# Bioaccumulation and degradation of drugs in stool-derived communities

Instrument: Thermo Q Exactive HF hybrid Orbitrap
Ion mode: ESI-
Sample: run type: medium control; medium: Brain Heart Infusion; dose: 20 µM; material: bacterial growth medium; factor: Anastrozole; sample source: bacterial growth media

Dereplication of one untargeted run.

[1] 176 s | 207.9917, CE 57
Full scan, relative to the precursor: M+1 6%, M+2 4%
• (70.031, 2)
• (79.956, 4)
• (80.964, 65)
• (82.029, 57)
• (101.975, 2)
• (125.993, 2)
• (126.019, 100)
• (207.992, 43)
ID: Composition C5H6NO6S-; not identified further. (p = 1.00).
Peak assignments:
207.992 C5H6NO6S- (precursor)
126.019 C5H4NO3- (H2O3S lost)
82.029 C4H4NO- (CH2O5S lost)
80.964 HO3S- (C5H5NO3 lost)

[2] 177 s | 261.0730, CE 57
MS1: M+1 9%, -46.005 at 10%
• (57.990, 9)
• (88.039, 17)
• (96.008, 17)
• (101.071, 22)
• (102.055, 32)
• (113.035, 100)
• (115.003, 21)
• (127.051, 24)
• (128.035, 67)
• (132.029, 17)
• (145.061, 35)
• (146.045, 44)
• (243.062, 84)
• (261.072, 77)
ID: Level 3: C9H14N2O7 | [M-H]- | Asp-Glu or isomer | NC(CC(=O)O)C(=O)NC(CCC(=O)O)C(=O)O. Compound class: Carboxylic acids and derivatives.
Peak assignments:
261.072 C9H13N2O7- (precursor)
243.062 C9H11N2O6- (H2O lost)
146.045 C5H8NO4- (C4H5NO3 lost)
128.035 C5H6NO3- (C4H7NO4 lost)
113.035 C4H5N2O2- (C5H8O5 lost)
102.055 C4H8NO2- (C5H5NO5 lost)
96.008 C4H2NO2- (C5H11NO5 lost)

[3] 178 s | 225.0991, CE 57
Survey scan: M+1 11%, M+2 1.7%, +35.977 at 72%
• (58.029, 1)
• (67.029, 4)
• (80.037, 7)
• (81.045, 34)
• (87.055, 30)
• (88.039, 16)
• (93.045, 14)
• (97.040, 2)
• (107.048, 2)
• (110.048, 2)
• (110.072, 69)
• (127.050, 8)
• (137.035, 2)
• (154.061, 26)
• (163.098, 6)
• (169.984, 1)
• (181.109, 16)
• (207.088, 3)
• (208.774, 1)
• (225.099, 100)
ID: C9H13N4O3-; most likely C9H14N4O3 as [M-H]-. No structure assigned. Class: Carboxylic acids and derivatives. (p = 1.00).
Peak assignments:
225.099 C9H13N4O3- (precursor)
207.088 C9H11N4O2- (H2O lost)
181.109 C8H13N4O- (CO2 lost)
163.098 C8H11N4- (CH2O3 lost)
154.061 C6H8N3O2- (C3H5NO lost)
127.050 C5H7N2O2- (C4H6N2O lost)
110.072 C5H8N3- (C4H5NO3 lost)
93.045 C5H5N2- (C4H8N2O3 lost)
88.039 C3H6NO2- (C6H7N3O lost)
87.055 C3H7N2O- (C6H6N2O2 lost)
81.045 C4H5N2- (C5H8N2O3 lost)
67.029 C3H3N2- (C6H10N2O3 lost)
Structure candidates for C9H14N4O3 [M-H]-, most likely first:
Alanylhistidine, CC(N)C(=O)NC(Cc1cnc[nH]1)C(=O)O (0.42)
Carnosine, NCCC(=O)NC(Cc1cnc[nH]1)C(=O)O (0.34)
none of these (0.24)

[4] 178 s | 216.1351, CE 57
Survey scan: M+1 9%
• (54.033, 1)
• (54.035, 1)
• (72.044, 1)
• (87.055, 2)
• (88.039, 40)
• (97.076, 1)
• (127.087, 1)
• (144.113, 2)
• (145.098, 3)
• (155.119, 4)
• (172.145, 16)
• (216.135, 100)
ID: Composition C9H18N3O3-; not identified further. Class: Carboxylic acids and derivatives. May be an in-source fragment. (p = 1.00).
Peak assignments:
216.135 C9H18N3O3- (precursor)
172.145 C8H18N3O- (CO2 lost)
155.119 C8H15N2O- (CH3NO2 lost)
145.098 C6H13N2O2- (C3H5NO lost)
144.113 C6H14N3O- (C3H4O2 lost)
88.039 C3H6NO2- (C6H12N2O lost)
87.055 C3H7N2O- (C6H11NO2 lost)

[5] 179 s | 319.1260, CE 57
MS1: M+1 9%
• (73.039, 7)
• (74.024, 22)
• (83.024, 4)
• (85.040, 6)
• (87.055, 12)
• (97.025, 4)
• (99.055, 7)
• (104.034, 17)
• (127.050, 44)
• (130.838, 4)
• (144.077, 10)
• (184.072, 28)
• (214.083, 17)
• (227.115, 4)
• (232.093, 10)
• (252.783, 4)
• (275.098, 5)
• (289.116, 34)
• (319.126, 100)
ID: C11H19N4O7-; most likely C11H20N4O7 as [M-H]-. No structure assigned. Class: Polypeptides. (p = 0.98).
Peak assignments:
319.126 C11H19N4O7- (precursor)
275.098 C9H15N4O6- (C2H4O lost)
232.093 C8H14N3O5- (C3H5NO2 lost)
227.115 C9H15N4O3- (C2H4O4 lost)
214.083 C8H12N3O4- (C3H7NO3 lost)
184.072 C7H10N3O3- (C4H9NO4 lost)
144.077 C5H10N3O2- (C6H9NO5 lost)
127.050 C5H7N2O2- (C6H12N2O5 lost)
104.034 C3H6NO3-
99.055 C4H7N2O-
87.055 C3H7N2O-
85.040 C3H5N2O-
83.024 C3H3N2O-
74.024 C2H4NO2-
73.039 C2H5N2O-
Structure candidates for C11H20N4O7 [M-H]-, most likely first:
Ser-Gln-Ser, NC(=O)CCC(NC(=O)C(N)CO)C(=O)NC(CO)C(=O)O (0.10)
none of these (0.90)

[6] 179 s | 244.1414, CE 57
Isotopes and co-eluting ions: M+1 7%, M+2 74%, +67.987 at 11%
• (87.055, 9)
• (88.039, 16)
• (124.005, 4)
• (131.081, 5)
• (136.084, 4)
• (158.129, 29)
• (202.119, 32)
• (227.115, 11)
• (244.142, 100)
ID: C9H18N5O3-; most likely C9H19N5O3 as [M-H]-. No structure assigned. Class: Carboxylic acids and derivatives. (p = 0.99).
Peak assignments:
244.142 C9H18N5O3- (precursor)
227.115 C9H15N4O3- (NH3 lost)
202.119 C8H16N3O3- (CH2N2 lost)
158.129 C7H16N3O- (C2H2N2O2 lost)
131.081 C5H11N2O2- (C4H7N3O lost)
88.039 C3H6NO2- (C6H12N4O lost)
87.055 C3H7N2O- (C6H11N3O2 lost)
Structure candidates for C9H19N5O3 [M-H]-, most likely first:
Arginylalanine, CC(NC(=O)C(N)CCCNC(=N)N)C(=O)O (0.24)
alanylarginine, CC(N)C(=O)NC(CCCN=C(N)N)C(=O)O (0.10)
none of these (0.66)

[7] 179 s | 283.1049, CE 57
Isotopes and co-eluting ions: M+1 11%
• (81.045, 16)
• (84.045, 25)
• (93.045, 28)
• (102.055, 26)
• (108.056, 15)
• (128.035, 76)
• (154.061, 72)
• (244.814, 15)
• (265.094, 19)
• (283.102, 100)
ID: Composition C11H15N4O5-; not identified further. Class: Carboxylic acids and derivatives. (p = 1.00).
Peak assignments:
283.102 C11H15N4O5- (precursor)
265.094 C11H13N4O4- (H2O lost)
154.061 C6H8N3O2- (C5H7NO3 lost)
128.035 C5H6NO3- (C6H9N3O2 lost)
108.056 C5H6N3- (C6H9NO5 lost)
102.055 C4H8NO2- (C7H7N3O3 lost)
93.045 C5H5N2- (C6H10N2O5 lost)
84.045 C4H6NO- (C7H9N3O4 lost)
81.045 C4H5N2-

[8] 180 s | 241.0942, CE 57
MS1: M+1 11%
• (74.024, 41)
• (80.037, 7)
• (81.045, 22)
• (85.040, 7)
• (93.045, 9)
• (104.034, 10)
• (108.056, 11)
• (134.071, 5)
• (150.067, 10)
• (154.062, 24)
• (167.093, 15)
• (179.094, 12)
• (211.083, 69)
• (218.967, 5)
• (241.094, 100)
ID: C9H14N4O4, [M-H]-: Histidylserine or an isomer (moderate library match). C(=O)(NC(CO)C(=O)O)C(N)Cc1cnc[nH]1.
Peak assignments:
241.094 C9H13N4O4- (precursor)
211.083 C8H11N4O3- (CH2O lost)
179.094 C8H11N4O- (CH2O3 lost)
167.093 C7H11N4O- (C2H2O3 lost)
154.062 C6H8N3O2- (C3H5NO2 lost)
150.067 C7H8N3O- (C2H5NO3 lost)
108.056 C5H6N3- (C4H7NO4 lost)
104.034 C3H6NO3- (C6H7N3O lost)

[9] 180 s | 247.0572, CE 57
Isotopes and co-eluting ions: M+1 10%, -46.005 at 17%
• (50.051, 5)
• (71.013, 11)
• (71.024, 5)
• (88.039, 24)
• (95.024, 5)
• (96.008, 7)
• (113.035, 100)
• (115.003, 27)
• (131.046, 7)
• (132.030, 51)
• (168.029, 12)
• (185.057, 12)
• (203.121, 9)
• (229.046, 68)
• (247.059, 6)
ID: Composition C8H11N2O7-; not identified further. Class: Carboxylic acids and derivatives. (p = 1.00).
Peak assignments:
229.046 C8H9N2O6- (H2O lost)
185.057 C7H9N2O4- (CH2O3 lost)
168.029 C7H6NO4- (CH5NO3 lost)
132.030 C4H6NO4- (C4H5NO3 lost)
131.046 C4H7N2O3- (C4H4O4 lost)
115.003 C4H3O4- (C4H8N2O3 lost)
113.035 C4H5N2O2- (C4H6O5 lost)
96.008 C4H2NO2- (C4H9NO5 lost)
95.024 C4H3N2O- (C4H8O6 lost)
88.039 C3H6NO2- (C5H5NO5 lost)
71.024 C2H3N2O- (C6H8O6 lost)
71.013 C3H3O2- (C5H8N2O5 lost)

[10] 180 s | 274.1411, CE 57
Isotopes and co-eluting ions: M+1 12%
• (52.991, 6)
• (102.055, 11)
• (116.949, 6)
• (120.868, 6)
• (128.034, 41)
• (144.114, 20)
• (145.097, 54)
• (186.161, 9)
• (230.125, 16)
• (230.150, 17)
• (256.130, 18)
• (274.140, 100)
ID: C11H20N3O5-; most likely C11H21N3O5 as [M-H]-. No structure assigned. Class: Carboxylic acids and derivatives. (p = 1.00).
Peak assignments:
274.140 C11H20N3O5- (precursor)
256.130 C11H18N3O4- (H2O lost)
230.150 C10H20N3O3- (CO2 lost)
186.161 C9H20N3O- (C2O4 lost)
145.097 C6H13N2O2- (C5H7NO3 lost)
144.114 C6H14N3O- (C5H6O4 lost)
128.034 C5H6NO3- (C6H14N2O2 lost)
102.055 C4H8NO2- (C7H12N2O3 lost)
Structure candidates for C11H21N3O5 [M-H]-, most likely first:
lysylglutamic acid, NCCCCC(N)C(=O)NC(CCC(=O)O)C(=O)O (0.48)
H-Glu-Lys-OH, NCCCCC(NC(=O)C(N)CCC(=O)O)C(=O)O (0.06)
none of these (0.46)

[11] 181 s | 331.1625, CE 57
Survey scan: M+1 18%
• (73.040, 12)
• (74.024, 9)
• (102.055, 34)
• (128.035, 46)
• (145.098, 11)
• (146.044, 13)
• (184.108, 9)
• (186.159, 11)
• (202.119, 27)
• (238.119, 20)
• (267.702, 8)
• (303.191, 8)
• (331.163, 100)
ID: C13H23N4O6-; most likely C13H24N4O6 as [M-H]-. No structure assigned. (p = 0.95).
Peak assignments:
331.163 C13H23N4O6- (precursor)
238.119 C11H16N3O3- (C2H7NO3 lost)
202.119 C8H16N3O3- (C5H7NO3 lost)
186.159 C9H20N3O- (C4H3NO5 lost)
184.108 C8H14N3O2- (C5H9NO4 lost)
146.044 C5H8NO4- (C8H15N3O2 lost)
145.098 C6H13N2O2- (C7H10N2O4 lost)
128.035 C5H6NO3-
102.055 C4H8NO2-
74.024 C2H4NO2-
73.040 C2H5N2O-
Structure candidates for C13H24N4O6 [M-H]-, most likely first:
Gly-Lys-Glu, NCCCCC(NC(=O)CN)C(=O)NC(CCC(=O)O)C(=O)O (0.49)
none of these (0.51)

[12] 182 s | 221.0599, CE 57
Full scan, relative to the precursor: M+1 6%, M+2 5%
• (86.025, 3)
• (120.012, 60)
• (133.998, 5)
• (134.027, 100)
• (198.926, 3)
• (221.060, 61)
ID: Cystathionine, NC(CCSCC(N)C(=O)O)C(=O)O; C7H14N2O4S, [M-H]-. No standard was run. (p = 0.96).
Peak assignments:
221.060 C7H13N2O4S- (precursor)
134.027 C4H8NO2S- (C3H5NO2 lost)
120.012 C3H6NO2S- (C4H7NO2 lost)
Structure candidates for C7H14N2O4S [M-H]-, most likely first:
Cystathionine, NC(CCSCC(N)C(=O)O)C(=O)O (0.96)
none of these (0.04)

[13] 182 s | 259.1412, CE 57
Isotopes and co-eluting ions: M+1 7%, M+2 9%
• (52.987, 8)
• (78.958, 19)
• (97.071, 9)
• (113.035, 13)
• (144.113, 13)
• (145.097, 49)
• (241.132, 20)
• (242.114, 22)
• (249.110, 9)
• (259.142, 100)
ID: C10H19N4O4-; most likely C10H20N4O4 as [M-H]-. No structure assigned. Class: Carboxylic acids and derivatives. (p = 0.97).
Peak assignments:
259.142 C10H19N4O4- (precursor)
242.114 C10H16N3O4- (NH3 lost)
145.097 C6H13N2O2- (C4H6N2O2 lost)
144.113 C6H14N3O- (C4H5NO3 lost)
113.035 C4H5N2O2- (C6H14N2O2 lost)
Structure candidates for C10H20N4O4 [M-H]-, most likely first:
Lys-Asn, NCCCCC(N)C(=O)NC(CC(N)=O)C(=O)O (0.28)
Asparaginyl-Lysine, NCCCCC(NC(=O)C(N)CC(N)=O)C(=O)O (0.15)
none of these (0.57)

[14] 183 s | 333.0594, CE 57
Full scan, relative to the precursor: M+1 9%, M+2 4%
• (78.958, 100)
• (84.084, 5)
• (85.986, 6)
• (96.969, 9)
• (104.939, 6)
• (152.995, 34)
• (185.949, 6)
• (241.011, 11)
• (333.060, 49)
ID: C9H18O11P-; most likely C9H19O11P as [M-H]-. No structure assigned. (p = 0.92).
Peak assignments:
333.060 C9H18O11P- (precursor)
241.011 C6H10O8P- (C3H8O3 lost)
152.995 C3H6O5P- (C6H12O6 lost)
96.969 H2O4P-
78.958 O3P-
Structure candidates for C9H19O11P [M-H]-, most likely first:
Glycerylphosphoinositol, O=P(O)(OCC(O)CO)OC1C(O)C(O)C(O)C(O)C1O (0.49)
O=P(O)(OCC(O)CO)OC1OC(CO)C(O)C(O)C1O (0.07)
O=P(O)(OC(CO)CO)OC1C(O)C(O)C(O)C(O)C1O (in silico) (0.03)
none of these (0.41)

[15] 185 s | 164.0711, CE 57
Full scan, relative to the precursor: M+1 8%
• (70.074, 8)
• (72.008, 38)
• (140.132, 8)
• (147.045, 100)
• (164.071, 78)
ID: C9H10NO2-; most likely C9H11NO2 as [M-H]-. No structure assigned. (p = 0.97).
Peak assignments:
164.071 C9H10NO2- (precursor)
147.045 C9H7O2- (NH3 lost)
72.008 C2H2NO2- (C7H8 lost)
Structure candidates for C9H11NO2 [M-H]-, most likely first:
Phenylalanine, NC(Cc1ccccc1)C(=O)O (0.14)
none of these (0.86)
